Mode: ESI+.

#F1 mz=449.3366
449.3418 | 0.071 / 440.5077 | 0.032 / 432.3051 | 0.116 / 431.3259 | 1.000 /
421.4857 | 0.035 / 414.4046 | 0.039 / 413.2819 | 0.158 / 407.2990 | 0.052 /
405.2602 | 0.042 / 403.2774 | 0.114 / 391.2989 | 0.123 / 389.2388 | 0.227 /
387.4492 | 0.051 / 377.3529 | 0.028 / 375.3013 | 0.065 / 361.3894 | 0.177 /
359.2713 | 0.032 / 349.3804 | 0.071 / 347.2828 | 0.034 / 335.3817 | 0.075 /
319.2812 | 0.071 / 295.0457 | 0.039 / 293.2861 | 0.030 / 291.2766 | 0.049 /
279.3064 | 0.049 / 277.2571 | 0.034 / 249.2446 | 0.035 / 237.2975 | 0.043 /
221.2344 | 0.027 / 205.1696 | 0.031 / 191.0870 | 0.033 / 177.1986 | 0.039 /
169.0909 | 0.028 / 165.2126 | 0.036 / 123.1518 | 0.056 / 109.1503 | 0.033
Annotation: The ion is C26H45N2O4+. Estimated probability 0.93. It comes off at 11.7 min.
Assigned peaks: 375.3013 = C23H39N2O2+ loss of C3H6O2; 431.3259 = C26H43N2O3+ loss of H2O; 449.3418 = precursor

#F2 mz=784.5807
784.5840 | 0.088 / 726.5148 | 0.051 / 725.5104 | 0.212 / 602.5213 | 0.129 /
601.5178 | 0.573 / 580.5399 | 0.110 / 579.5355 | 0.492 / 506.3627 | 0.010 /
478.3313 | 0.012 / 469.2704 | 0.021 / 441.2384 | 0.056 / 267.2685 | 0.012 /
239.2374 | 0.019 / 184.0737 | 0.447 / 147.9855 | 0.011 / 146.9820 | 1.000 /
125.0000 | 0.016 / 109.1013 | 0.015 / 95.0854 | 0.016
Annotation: Best ion formula, uncertain: C42H84NNaO8P+. Likely class: Glycerophospholipids. Estimated probability 0.63. It comes off at 22.1 min.
Assigned peaks: 146.9820 = C2H5NaO4P+; 441.2384 = C21H39NaO6P+; 579.5355 = C37H71O4+; 725.5104 = C39H75NaO8P+ loss of C3H9N; 784.5840 = precursor

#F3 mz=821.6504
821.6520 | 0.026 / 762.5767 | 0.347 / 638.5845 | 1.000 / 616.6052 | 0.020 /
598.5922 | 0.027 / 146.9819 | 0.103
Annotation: Likely formula C46H91N2O6P ([M+Na]+, ion C46H91N2NaO6P+). Estimated probability 0.99. It comes off at 22.8 min.
Assigned peaks: 146.9819 = C2H5NaO4P+; 762.5767 = C43H82NNaO6P+ loss of C3H9N; 821.6520 = precursor

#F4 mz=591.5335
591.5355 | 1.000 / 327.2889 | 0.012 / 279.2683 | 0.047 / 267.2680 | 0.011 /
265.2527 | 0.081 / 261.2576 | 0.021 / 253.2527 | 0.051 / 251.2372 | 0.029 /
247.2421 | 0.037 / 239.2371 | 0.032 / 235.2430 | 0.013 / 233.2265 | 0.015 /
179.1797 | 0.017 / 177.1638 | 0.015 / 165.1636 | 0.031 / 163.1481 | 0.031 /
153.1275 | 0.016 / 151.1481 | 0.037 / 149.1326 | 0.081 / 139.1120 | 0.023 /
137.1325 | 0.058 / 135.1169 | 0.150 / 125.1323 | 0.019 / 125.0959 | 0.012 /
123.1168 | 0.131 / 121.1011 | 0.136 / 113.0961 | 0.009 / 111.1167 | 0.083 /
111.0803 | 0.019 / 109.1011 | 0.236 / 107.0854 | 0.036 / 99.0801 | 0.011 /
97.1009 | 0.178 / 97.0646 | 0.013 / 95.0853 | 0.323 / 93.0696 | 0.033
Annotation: The ion is C38H71O4+. Estimated probability 1.00. It comes off at 23.9 min.
Assigned peaks: 93.0696 = C7H9+; 95.0853 = C7H11+; 97.1009 = C7H13+; 107.0854 = C8H11+; 109.1011 = C8H13+; 111.0803 = C7H11O+; 111.1167 = C8H15+; 121.1011 = C9H13+; 123.1168 = C9H15+; 125.1323 = C9H17+; 135.1169 = C10H15+; 137.1325 = C10H17+; 139.1120 = C9H15O+; 149.1326 = C11H17+; 151.1481 = C11H19+; 153.1275 = C10H17O+; 163.1481 = C12H19+; 165.1636 = C12H21+; 177.1638 = C13H21+; 179.1797 = C13H23+; 233.2265 = C17H29+; 239.2371 = C16H31O+; 247.2421 = C18H31+; 251.2372 = C17H31O+; 253.2527 = C17H33O+; 261.2576 = C19H33+; 265.2527 = C18H33O+; 279.2683 = C19H35O+; 591.5355 = precursor

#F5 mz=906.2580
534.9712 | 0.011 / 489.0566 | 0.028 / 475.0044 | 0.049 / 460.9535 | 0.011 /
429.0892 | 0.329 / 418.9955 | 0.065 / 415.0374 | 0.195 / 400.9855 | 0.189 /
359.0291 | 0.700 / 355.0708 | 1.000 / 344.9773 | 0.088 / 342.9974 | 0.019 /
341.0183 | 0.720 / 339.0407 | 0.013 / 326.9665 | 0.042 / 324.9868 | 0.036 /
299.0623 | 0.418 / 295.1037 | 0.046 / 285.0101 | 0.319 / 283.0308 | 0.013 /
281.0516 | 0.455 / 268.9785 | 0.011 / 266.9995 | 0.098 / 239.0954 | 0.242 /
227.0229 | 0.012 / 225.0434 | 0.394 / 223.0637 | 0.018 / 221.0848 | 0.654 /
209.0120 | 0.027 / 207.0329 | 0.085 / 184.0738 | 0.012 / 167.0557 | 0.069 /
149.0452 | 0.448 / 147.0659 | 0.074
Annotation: No annotation. It comes off at 24.2 min.

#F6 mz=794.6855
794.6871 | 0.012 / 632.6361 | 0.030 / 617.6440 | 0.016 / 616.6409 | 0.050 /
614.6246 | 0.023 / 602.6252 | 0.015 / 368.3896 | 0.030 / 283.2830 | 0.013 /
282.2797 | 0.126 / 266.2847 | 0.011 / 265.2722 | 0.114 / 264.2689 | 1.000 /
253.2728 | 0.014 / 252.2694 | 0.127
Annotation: Likely formula C48H93NO8 ([M+H-H2O]+, ion C48H92NO7+). Estimated probability 0.99. It comes off at 24.5 min.
Assigned peaks: 252.2694 = C17H34N+; 264.2689 = C18H34N+; 282.2797 = C18H36NO+; 616.6409 = C42H82NO+; 794.6871 = precursor

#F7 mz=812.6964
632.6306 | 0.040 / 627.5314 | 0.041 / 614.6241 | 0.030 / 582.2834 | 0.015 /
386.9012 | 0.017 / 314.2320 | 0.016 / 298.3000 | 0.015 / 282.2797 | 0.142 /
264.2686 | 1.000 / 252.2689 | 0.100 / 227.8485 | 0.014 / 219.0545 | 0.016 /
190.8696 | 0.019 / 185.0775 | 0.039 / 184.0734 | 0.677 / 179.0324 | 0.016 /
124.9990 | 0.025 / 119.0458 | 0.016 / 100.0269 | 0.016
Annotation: hexosylceramide; HexCer 18:1;O2/24:0; C48H93NO8; [M+H]+. Double-bond positions are not determined. It comes off at 24.6 min.
Assigned peaks: 252.2689 = C17H34N+; 264.2686 = C18H34N+; 282.2797 = C18H36NO+

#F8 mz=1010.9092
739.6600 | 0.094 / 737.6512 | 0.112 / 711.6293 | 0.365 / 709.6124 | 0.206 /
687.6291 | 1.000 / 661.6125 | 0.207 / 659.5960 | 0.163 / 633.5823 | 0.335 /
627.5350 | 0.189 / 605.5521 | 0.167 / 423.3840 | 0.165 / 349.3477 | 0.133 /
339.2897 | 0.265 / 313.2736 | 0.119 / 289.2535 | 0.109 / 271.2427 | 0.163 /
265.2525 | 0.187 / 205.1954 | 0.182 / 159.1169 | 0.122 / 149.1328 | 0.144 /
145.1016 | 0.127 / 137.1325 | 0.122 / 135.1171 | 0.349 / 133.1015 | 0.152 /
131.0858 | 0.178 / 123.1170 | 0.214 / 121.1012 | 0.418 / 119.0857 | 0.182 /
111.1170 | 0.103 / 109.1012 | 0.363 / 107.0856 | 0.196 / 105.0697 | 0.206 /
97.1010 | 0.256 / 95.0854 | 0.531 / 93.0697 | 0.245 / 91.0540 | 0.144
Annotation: Lipid: TG 62:5 (C65H116O6, [M+NH4]+). It comes off at 29.8 min.
Assigned peaks: 91.0540 = C7H7+; 93.0697 = C7H9+; 95.0854 = C7H11+; 97.1010 = C7H13+; 105.0697 = C8H9+; 107.0856 = C8H11+; 109.1012 = C8H13+; 111.1170 = C8H15+; 119.0857 = C9H11+; 121.1012 = C9H13+; 123.1170 = C9H15+; 131.0858 = C10H11+; 133.1015 = C10H13+; 135.1171 = C10H15+; 137.1325 = C10H17+; 145.1016 = C11H13+; 149.1328 = C11H17+; 159.1169 = C12H15+; 205.1954 = C15H25+; 265.2525 = C18H33O+; 271.2427 = C20H31+; 289.2535 = C20H33O+; 313.2736 = C19H37O3+; 339.2897 = C21H39O3+; 349.3477 = C24H45O+; 423.3840 = C27H51O3+; 605.5521 = C39H73O4+; 627.5350 = C41H71O4+; 633.5823 = C41H77O4+; 659.5960 = C43H79O4+; 661.6125 = C43H81O4+; 687.6291 = C45H83O4+; 709.6124 = C47H81O4+; 711.6293 = C47H83O4+; 739.6600 = C49H87O4+

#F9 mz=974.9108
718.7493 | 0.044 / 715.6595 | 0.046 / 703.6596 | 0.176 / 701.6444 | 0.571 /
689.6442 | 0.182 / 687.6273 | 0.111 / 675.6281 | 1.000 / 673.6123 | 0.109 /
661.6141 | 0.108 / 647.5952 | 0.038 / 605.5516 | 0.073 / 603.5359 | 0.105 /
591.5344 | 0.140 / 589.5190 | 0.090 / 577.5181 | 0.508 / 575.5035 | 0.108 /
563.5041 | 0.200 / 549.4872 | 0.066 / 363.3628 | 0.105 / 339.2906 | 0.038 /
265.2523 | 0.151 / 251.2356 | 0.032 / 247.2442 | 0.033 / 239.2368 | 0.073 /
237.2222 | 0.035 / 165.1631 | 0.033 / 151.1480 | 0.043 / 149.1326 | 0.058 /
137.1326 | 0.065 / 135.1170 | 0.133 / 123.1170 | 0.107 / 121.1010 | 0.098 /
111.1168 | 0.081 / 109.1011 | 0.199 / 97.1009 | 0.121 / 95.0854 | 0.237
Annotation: [M+NH4]+ of TG 59:2, C62H116O6 (rule-based lipid annotation). It comes off at 30.6 min.
Assigned peaks: 95.0854 = C7H11+; 97.1009 = C7H13+; 109.1011 = C8H13+; 111.1168 = C8H15+; 121.1010 = C9H13+; 123.1170 = C9H15+; 135.1170 = C10H15+; 137.1326 = C10H17+; 149.1326 = C11H17+; 151.1480 = C11H19+; 239.2368 = C16H31O+; 265.2523 = C18H33O+; 363.3628 = C25H47O+; 549.4872 = C35H65O4+; 563.5041 = C36H67O4+; 575.5035 = C37H67O4+; 577.5181 = C37H69O4+; 589.5190 = C38H69O4+; 591.5344 = C38H71O4+; 603.5359 = C39H71O4+; 605.5516 = C39H73O4+; 661.6141 = C43H81O4+; 673.6123 = C44H81O4+; 675.6281 = C44H83O4+; 687.6273 = C45H83O4+; 689.6442 = C45H85O4+; 701.6444 = C46H85O4+; 703.6596 = C46H87O4+; 715.6595 = C47H87O4+

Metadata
Organism: Homo sapiens
Acquired on: LTQ Orbitrap Velos
Method: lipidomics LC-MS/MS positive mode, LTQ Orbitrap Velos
Time: 72 h
Material: hepatocarcinoma cell line cells
Extract: chloroform/methanol lipid phase (MPLEx)
Treatment: Ebola virus infection
Data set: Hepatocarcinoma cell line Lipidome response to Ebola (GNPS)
Keywords: omics, lipidomics, Ebola
Repository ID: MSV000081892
